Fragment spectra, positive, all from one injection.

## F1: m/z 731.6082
125.0009(48) "C2H6O4P+"
184.0743(999) "C5H15NO4P+"
185.0773(61)
731.6085(104) "C41H84N2O6P+ precursor"
Annotation: Level 3: SM 36:1;O2 | C41H83N2O6P | [M+H]+. Eluted at 614 s.

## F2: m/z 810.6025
125.0009(28)
184.0734(999) "C5H15NO4P+"
185.0779(31)
627.5347(30)
807.5756(23)
808.5853(143)
810.6013(147) "C46H85NO8P+ precursor"
Annotation: Fragments are those of a phosphatidylcholine. Mass fits PC 38:4, C46H84NO8P, as [M+H]+. Eluted at 630 s.

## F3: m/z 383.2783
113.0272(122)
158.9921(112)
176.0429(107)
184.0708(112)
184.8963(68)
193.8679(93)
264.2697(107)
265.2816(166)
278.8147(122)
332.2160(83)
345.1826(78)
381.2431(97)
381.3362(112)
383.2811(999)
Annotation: Unknown. Eluted at 631 s.

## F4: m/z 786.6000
125.0002(30)
184.0739(999) "C5H15NO4P+"
185.0769(49)
782.5706(37)
783.5710(56)
784.5851(198)
786.6006(302) "C44H85NO8P+ precursor"
Annotation: Fragments are those of a phosphatidylcholine. Mass fits PC 36:2, C44H84NO8P, as [M+H]+. Eluted at 633 s.

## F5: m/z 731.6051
125.0004(70) "C2H6O4P+"
184.0736(999) "C5H15NO4P+"
185.0766(42)
731.6041(121) "C41H84N2O6P+ precursor"
Annotation: Composition C41H84N2O6P+; not identified further. Eluted at 645 s.

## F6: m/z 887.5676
145.1012(61) "C11H13+"
185.1353(47)
203.1819(59)
283.0211(55) "C8H12O9P+"
287.2395(47) "C20H31O+"
305.9763(49)
341.3083(185) "C21H41O3+"
342.3073(71)
625.5196(230)
626.5246(57)
627.4684(83)
627.5360(999) "C41H71O4+"
628.5366(477)
629.5468(156)
Annotation: C47H84O13P+; most likely C47H83O13P as [M+H]+. No structure assigned. Likely class: Glycerophospholipids. Eluted at 660 s.

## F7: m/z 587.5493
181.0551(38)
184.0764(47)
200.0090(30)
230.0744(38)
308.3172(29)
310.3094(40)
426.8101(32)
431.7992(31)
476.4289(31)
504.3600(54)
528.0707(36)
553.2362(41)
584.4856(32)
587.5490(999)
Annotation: Not annotated. Eluted at 673 s.

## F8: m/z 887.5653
203.1777(47)
267.2715(46)
269.2275(51) "C20H29+"
283.0192(64)
284.0000(53)
341.3081(225) "C21H41O3+"
625.5182(82)
626.5313(33)
627.5335(999) "C41H71O4+"
628.5405(464) "C41H72O4+•"
629.5492(179) "C41H73O4+"
630.5435(49)
883.5100(32)
884.5109(34)
Annotation: C47H84O13P+; most likely C47H83O13P as [M+H]+. No structure assigned. Likely class: Glycerophospholipids. Eluted at 695 s.

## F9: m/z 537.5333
281.2953(160) "C18H37N2+"
282.2795(999) "C18H36NO+"
283.2818(130)
299.3053(163) "C18H39N2O+"
300.3111(33)
537.5371(465) "C34H69N2O2+ precursor"
Annotation: C34H69N2O2+; most likely C34H68N2O2 as [M+H]+. No structure assigned. Eluted at 708 s.
Structure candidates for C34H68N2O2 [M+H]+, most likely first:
N-[2-(hexadecanoylamino)ethyl]hexadecanamide, CCCCCCCCCCCCCCCC(=O)NCCNC(=O)CCCCCCCCCCCCCCC, p=0.59
other, p=0.41

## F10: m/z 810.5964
125.0012(24)
146.9810(23)
184.0735(999) "C5H15NO4P+"
185.0753(49)
627.5360(25)
749.5081(21)
808.5811(112)
810.5991(97) "C46H85NO8P+ precursor"
Annotation: C46H85NO8P+; most likely C46H84NO8P as [M+H]+. No structure assigned. Likely class: Glycerophospholipids. Eluted at 709 s.

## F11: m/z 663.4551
251.0468(36)
327.0764(90) "C18H16O4P+"
383.1417(113) "C22H24O4P+"
384.1453(45)
439.2036(204) "C26H32O4P+"
440.2121(32)
495.2665(331) "C30H40O4P+"
496.2697(113)
551.3286(296) "C34H48O4P+"
552.3301(89)
553.3347(19)
607.3921(265) "C38H56O4P+ loss of C4H8"
608.3986(121) "C38H57O4P+•"
663.4557(999) "C42H64O4P+ precursor"
Annotation: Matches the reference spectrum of Tris(2,4-di-tert-butylphenyl)phosphate. Formula C42H63O4P, ion [M+H]+, structure CC(C)(C)c1ccc(OP(=O)(Oc2ccc(C(C)(C)C)cc2C(C)(C)C)Oc2ccc(C(C)(C)C)cc2C(C)(C)C)c(C(C)(C)C)c1. Compound class: Organic acids and derivatives > Organic phosphoric acids and derivatives. Eluted at 742 s.

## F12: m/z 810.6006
124.9993(43) "C2H6O4P+"
146.9812(35)
150.1117(72) "C6H16NO3+"
184.0741(999) "C5H15NO4P+"
185.0780(52)
264.2694(60) "C18H34N+"
625.5154(37)
627.5327(134) "C41H71O4+"
628.5333(69) "C40H70NO4+"
792.6688(47)
806.6473(52)
807.6581(35)
808.5826(143)
810.5963(140) "C46H85NO8P+ precursor"
Annotation: C46H85NO8P+; most likely C46H84NO8P as [M+H]+. No structure assigned. Likely class: Glycerophospholipids. Eluted at 750 s.

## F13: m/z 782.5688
124.9997(32)
146.9820(65) "C2H5NaO4P+"
184.0739(999)
185.0771(39)
577.5160(23)
599.5040(41)
600.5020(26)
723.4985(57) "C39H73NaO8P+ loss of C3H9N"
782.5684(186) "C42H82NNaO8P+ precursor"
Annotation: Composition C42H82NNaO8P+; not identified further. Likely class: Glycerophospholipids. Eluted at 794 s.

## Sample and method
Species: Mus musculus
MS platform: maXis
Preparation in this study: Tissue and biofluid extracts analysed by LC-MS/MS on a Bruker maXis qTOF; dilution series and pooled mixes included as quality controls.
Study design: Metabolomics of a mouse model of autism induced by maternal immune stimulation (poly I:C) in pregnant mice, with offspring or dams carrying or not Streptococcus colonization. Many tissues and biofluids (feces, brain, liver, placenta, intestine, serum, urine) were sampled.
Material: fetal liver
Study: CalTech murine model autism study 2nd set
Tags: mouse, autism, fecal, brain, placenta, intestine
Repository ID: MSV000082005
